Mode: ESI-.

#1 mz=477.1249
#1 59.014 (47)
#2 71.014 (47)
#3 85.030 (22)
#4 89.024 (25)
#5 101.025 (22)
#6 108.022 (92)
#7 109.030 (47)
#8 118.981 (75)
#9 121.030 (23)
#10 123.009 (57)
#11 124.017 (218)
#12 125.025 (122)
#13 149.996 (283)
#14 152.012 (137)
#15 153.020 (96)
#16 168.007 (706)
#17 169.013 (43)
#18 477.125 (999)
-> C19H25O14-; most likely C19H26O14 as [M-H]-. No structure assigned. Energy setting: 27.5.
Fragment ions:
  477.125 C19H25O14- precursor
  168.007 C7H4O5-•
  153.020 C7H5O4-
  152.012 C7H4O4-•
  125.025 C6H5O3-
  124.017 C6H4O3-•
  109.030 C6H5O2-
  108.022 C6H4O2-•
  71.014 C3H3O2-
  59.014 C2H3O2-

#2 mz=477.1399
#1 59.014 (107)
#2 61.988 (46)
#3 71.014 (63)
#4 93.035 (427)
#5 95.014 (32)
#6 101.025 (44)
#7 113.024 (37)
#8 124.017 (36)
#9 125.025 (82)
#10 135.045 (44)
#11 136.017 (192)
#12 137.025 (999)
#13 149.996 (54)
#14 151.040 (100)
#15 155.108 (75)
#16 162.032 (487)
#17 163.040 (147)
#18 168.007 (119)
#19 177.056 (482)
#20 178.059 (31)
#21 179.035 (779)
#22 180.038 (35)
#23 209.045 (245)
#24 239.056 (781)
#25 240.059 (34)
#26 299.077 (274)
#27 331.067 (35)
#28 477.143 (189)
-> C23H25O11-; most likely C23H26O11 as [M-H]-. No structure assigned. Energy setting: 27.5.
Fragment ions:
  477.143 C23H25O11- precursor
  299.077 C13H15O8- (C10H10O3 lost)
  239.056 C11H11O6-
  209.045 C10H9O5-
  179.035 C9H7O4-
  177.056 C10H9O3-
  168.007 C7H4O5-•
  163.040 C9H7O3-
  162.032 C9H6O3-•
  155.108 C9H15O2-
  151.040 C8H7O3-
  137.025 C7H5O3-
  136.017 C7H4O3-•
  135.045 C8H7O2-
  125.025 C6H5O3-
  101.025 C4H5O3-
  93.035 C6H5O-
  71.014 C3H3O2-
  59.014 C2H3O2-

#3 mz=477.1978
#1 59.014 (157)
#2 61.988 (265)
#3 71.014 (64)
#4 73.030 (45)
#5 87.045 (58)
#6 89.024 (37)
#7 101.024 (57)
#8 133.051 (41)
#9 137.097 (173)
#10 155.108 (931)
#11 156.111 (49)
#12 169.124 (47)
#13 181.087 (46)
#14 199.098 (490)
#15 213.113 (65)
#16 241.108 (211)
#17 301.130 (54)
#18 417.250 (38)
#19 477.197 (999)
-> The ion is C21H33O12-. Energy setting: 27.5.
Fragment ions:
  477.197 C21H33O12- precursor
  301.130 C14H21O7- (C7H12O5 lost)
  241.108 C12H17O5-
  213.113 C11H17O4-
  199.098 C10H15O4-
  181.087 C10H13O3-
  169.124 C10H17O2-
  155.108 C9H15O2-
  137.097 C9H13O-
  133.051 C5H9O4-
  101.024 C4H5O3-
  87.045 C4H7O2-
  73.030 C3H5O2-
  71.014 C3H3O2-
  59.014 C2H3O2-

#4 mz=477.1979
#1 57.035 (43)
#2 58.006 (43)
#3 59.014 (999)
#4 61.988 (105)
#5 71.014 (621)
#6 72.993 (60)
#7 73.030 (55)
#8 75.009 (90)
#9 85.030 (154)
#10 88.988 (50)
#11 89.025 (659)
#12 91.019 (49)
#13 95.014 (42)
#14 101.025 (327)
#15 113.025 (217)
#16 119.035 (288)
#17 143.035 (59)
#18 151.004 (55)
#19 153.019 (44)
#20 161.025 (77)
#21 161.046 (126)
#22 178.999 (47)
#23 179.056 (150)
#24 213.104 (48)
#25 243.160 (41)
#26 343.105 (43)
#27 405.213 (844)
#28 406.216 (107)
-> The ion is C21H33O12-. Energy setting: 27.5.
Fragment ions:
  405.213 C19H33O9- (C2O3 lost)
  343.105 C15H19O9- (C6H14O3 lost)
  243.160 C13H23O4-
  179.056 C6H11O6-
  161.046 C6H9O5-
  161.025 C9H5O3-
  153.019 C7H5O4-
  143.035 C6H7O4-
  119.035 C4H7O4-
  113.025 C5H5O3-
  101.025 C4H5O3-
  95.014 C5H3O2-
  89.025 C3H5O3-
  88.988 C2HO4-
  85.030 C4H5O2-
  75.009 C2H3O3-
  73.030 C3H5O2-
  72.993 C2HO3-
  71.014 C3H3O2-
  59.014 C2H3O2-
  57.035 C3H5O-

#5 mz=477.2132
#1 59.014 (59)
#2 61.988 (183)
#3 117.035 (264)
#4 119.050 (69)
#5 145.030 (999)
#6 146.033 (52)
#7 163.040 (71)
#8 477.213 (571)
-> The ion is C25H33O9-. Energy setting: 27.5.
Fragment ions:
  477.213 C25H33O9- precursor
  163.040 C9H7O3-
  145.030 C9H5O2-
  119.050 C8H7O-
  117.035 C8H5O-
  59.014 C2H3O2-

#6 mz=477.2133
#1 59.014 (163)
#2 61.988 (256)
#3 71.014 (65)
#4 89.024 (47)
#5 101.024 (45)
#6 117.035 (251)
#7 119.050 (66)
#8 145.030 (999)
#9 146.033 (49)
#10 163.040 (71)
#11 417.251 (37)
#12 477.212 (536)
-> The ion is C25H33O9-. Energy setting: 27.5.
Fragment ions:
  477.212 C25H33O9- precursor
  163.040 C9H7O3-
  145.030 C9H5O2-
  119.050 C8H7O-
  117.035 C8H5O-
  101.024 C4H5O3-
  89.024 C3H5O3-
  71.014 C3H3O2-
  59.014 C2H3O2-

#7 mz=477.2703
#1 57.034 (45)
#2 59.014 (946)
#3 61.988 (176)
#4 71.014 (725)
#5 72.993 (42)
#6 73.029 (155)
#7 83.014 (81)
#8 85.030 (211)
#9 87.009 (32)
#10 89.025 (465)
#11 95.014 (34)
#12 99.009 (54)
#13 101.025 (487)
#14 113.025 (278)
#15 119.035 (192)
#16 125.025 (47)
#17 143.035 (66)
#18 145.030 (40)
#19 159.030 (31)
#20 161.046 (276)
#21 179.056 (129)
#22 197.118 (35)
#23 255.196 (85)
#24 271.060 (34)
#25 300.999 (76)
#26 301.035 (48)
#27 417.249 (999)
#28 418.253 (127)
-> Level 3: related to the [M+CH3COO]- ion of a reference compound, CC(O)C=CC1C(C)C(OC2OC(CO)C(O)C(O)C2O)C(O)CC1(C)C, with +C2H4 (+28.0313 Da). That gives C21H38O8 ([M+CH3COO]-). Treat the relationship as a lead only. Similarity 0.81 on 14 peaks. Energy setting: 27.5.
Fragment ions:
  417.249 C21H37O8- (C2H4O2 lost)
  255.196 C15H27O3-
  161.046 C6H9O5-
  159.030 C6H7O5-
  143.035 C6H7O4-
  113.025 C5H5O3-
  101.025 C4H5O3-
  99.009 C4H3O3-
  89.025 C3H5O3-
  85.030 C4H5O2-
  83.014 C4H3O2-
  73.029 C3H5O2-
  71.014 C3H3O2-
  59.014 C2H3O2-

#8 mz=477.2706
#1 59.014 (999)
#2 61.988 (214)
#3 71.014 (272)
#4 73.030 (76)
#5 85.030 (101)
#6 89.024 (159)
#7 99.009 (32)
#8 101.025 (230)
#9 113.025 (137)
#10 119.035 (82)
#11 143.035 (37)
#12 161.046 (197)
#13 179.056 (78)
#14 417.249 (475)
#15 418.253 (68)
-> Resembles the [M+CH3COO]- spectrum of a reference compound (CC(O)C=CC1C(C)C(OC2OC(CO)C(O)C(O)C2O)C(O)CC1(C)C, m/z 449.2392); the precursor differs by +C2H4. Formula C21H38O8, [M+CH3COO]-. The formula is firmer than the structure. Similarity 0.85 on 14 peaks. Energy setting: 27.5.
Fragment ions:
  417.249 C21H37O8- (C2H4O2 lost)
  161.046 C6H9O5-
  143.035 C6H7O4-
  113.025 C5H5O3-
  101.025 C4H5O3-
  99.009 C4H3O3-
  89.024 C3H5O3-
  85.030 C4H5O2-
  73.030 C3H5O2-
  71.014 C3H3O2-
  59.014 C2H3O2-

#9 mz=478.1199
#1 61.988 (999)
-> The ion is best explained as C18H24NO14-. Energy setting: 27.5.

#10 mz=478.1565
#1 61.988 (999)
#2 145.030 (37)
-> The ion is best explained as C19H28NO13-. Energy setting: 27.5.

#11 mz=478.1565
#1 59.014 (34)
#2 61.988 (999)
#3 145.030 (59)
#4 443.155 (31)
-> The ion is best explained as C19H28NO13-. Energy setting: 27.5.
Fragment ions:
  145.030 C9H5O2-

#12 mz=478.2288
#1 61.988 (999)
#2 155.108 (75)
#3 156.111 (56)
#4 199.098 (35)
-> Precursor ion composition C21H36NO11-; no structure assigned. Energy setting: 27.5.
Fragment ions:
  155.108 C9H15O2-

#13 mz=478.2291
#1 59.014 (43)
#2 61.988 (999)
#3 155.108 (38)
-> The ion is best explained as C21H36NO11-. Energy setting: 27.5.
Fragment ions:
  59.014 C2H3O2-

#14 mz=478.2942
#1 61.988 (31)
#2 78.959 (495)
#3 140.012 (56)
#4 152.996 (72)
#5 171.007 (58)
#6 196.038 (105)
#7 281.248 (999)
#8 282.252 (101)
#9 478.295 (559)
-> Fragments are those of a lysophosphatidylethanolamine. Mass fits LPE 18:1, C23H46NO7P, as [M-H]-. Energy setting: 27.5.
Fragment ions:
  478.295 C23H45NO7P- precursor
  281.248 C18H33O2- (C5H12NO5P lost)
  196.038 C5H11NO5P-
  171.007 C3H8O6P-
  152.996 C3H6O5P-
  140.012 C2H7NO4P-
  78.959 O3P-

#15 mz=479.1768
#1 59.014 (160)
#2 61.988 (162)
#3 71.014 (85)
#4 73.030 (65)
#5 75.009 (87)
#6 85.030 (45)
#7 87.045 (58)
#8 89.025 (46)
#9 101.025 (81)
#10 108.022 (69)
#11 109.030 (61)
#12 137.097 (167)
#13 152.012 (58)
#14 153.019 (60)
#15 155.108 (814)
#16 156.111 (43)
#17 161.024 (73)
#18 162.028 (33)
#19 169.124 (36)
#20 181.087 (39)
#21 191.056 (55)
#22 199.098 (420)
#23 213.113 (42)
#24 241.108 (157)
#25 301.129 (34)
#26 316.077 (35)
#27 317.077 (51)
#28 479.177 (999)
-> Best ion formula, uncertain: C20H31O13-. Energy setting: 27.5.
Fragment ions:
  479.177 C20H31O13- precursor
  301.129 C14H21O7- (C6H10O6 lost)
  241.108 C12H17O5-
  213.113 C11H17O4-
  199.098 C10H15O4-
  191.056 C7H11O6-
  181.087 C10H13O3-
  169.124 C10H17O2-
  161.024 C9H5O3-
  155.108 C9H15O2-
  153.019 C7H5O4-
  137.097 C9H13O-
  109.030 C6H5O2-
  101.025 C4H5O3-
  89.025 C3H5O3-
  87.045 C4H7O2-
  85.030 C4H5O2-
  75.009 C2H3O3-
  73.030 C3H5O2-
  71.014 C3H3O2-
  59.014 C2H3O2-

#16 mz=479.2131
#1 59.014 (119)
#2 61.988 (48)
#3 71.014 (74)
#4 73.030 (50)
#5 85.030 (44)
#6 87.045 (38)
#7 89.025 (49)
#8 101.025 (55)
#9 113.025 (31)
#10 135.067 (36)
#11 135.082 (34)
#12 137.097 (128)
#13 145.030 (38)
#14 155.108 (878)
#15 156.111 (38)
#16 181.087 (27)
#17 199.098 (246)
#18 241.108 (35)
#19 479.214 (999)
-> Level 4: C21H35O12-. Energy setting: 27.5.
Fragment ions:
  479.214 C21H35O12- precursor
  199.098 C10H15O4-
  155.108 C9H15O2-
  145.030 C9H5O2-
  137.097 C9H13O-
  135.067 C5H11O4-
  101.025 C4H5O3-
  89.025 C3H5O3-
  87.045 C4H7O2-
  85.030 C4H5O2-
  73.030 C3H5O2-
  71.014 C3H3O2-
  59.014 C2H3O2-

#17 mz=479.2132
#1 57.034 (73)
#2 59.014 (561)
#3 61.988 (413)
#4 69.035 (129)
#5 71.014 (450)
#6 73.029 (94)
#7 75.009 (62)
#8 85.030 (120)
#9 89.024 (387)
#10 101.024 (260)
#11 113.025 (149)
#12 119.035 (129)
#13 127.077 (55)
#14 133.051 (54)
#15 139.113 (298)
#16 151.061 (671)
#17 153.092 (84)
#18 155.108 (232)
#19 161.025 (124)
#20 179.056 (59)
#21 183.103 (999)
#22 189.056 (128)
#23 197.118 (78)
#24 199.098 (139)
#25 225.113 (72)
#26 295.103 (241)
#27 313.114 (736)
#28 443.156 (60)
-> The ion is C21H35O12-. Energy setting: 27.5.
Fragment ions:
  313.114 C11H21O10- (C10H14O2 lost)
  295.103 C11H19O9- (C10H16O3 lost)
  225.113 C12H17O4-
  199.098 C10H15O4-
  197.118 C11H17O3-
  189.056 C11H9O3-
  183.103 C10H15O3-
  179.056 C6H11O6-
  161.025 C9H5O3-
  155.108 C9H15O2-
  153.092 C9H13O2-
  151.061 C5H11O5-
  139.113 C9H15O-
  133.051 C5H9O4-
  127.077 C7H11O2-
  119.035 C4H7O4-
  113.025 C5H5O3-
  101.024 C4H5O3-
  89.024 C3H5O3-
  85.030 C4H5O2-
  75.009 C2H3O3-
  73.029 C3H5O2-
  71.014 C3H3O2-
  69.035 C4H5O-
  59.014 C2H3O2-
  57.034 C3H5O-

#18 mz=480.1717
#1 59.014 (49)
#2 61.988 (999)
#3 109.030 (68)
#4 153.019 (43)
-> Level 4: C19H30NO13-. Energy setting: 27.5.
Fragment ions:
  153.019 C7H5O4-
  109.030 C6H5O2-
  59.014 C2H3O2-

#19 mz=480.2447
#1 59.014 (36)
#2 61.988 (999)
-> Formula only (level 4): ion C21H38NO11-; adduct uncertain. Energy setting: 27.5.

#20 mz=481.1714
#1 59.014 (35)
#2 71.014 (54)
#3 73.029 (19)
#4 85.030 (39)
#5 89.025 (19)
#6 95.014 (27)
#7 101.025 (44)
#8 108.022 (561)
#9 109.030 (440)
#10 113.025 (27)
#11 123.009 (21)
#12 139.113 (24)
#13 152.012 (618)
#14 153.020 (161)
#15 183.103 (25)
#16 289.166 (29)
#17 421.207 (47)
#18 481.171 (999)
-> C23H29O11-; most likely C23H30O11 as [M-H]-. No structure assigned. Likely class: Saccharolipids. Energy setting: 27.5.
Structure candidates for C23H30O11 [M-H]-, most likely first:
  CC(C)(O)C1CC=C(C(=O)OCC2OC(Oc3ccc(O)c(C(=O)O)c3)C(O)C(O)C2O)CC1 (in silico) 0.15
  not listed 0.85
Fragment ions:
  481.171 C23H29O11- precursor
  183.103 C10H15O3-
  153.020 C7H5O4-
  152.012 C7H4O4-•
  113.025 C5H5O3-
  109.030 C6H5O2-
  108.022 C6H4O2-•
  101.025 C4H5O3-
  95.014 C5H3O2-
  85.030 C4H5O2-
  71.014 C3H3O2-
  59.014 C2H3O2-

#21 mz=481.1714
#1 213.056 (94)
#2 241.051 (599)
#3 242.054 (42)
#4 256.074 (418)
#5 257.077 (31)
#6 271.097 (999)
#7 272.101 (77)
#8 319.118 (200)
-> C23H29O11-; most likely C23H30O11 as [M-H]-. No structure assigned. Likely class: Stilbenes. Energy setting: 27.5.
Structure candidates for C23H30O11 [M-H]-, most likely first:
  COc1cc(C(CO)C(O)c2ccc(OC3OC(CO)C(O)C(O)C3O)c(OC)c2)ccc1O 0.19
  COc1cc(C(O)C(CO)c2ccc(OC3OC(CO)C(O)C(O)C3O)c(OC)c2)ccc1O (in silico) 0.07
  not listed 0.74
Fragment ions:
  319.118 C17H19O6- (C6H10O5 lost)
  271.097 C16H15O4-
  256.074 C15H12O4-•
  241.051 C14H9O4-
  213.056 C13H9O3-

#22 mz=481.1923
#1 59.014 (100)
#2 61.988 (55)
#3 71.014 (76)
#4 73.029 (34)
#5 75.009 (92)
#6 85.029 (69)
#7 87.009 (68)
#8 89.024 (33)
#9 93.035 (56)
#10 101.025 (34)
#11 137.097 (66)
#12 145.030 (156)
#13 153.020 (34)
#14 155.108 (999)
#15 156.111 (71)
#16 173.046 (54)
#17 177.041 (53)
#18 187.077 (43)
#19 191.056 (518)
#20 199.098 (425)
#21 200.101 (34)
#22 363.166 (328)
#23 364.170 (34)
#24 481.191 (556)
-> Best ion formula, uncertain: C20H33O13-. Energy setting: 27.5.
Fragment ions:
  481.191 C20H33O13- precursor
  363.166 C16H27O9- (C4H6O4 lost)
  199.098 C10H15O4-
  191.056 C7H11O6-
  187.077 C12H11O2-
  177.041 C6H9O6-
  173.046 C7H9O5-
  155.108 C9H15O2-
  145.030 C9H5O2-
  137.097 C9H13O-
  93.035 C6H5O-
  87.009 C3H3O3-
  85.029 C4H5O2-
  75.009 C2H3O3-
  71.014 C3H3O2-
  59.014 C2H3O2-
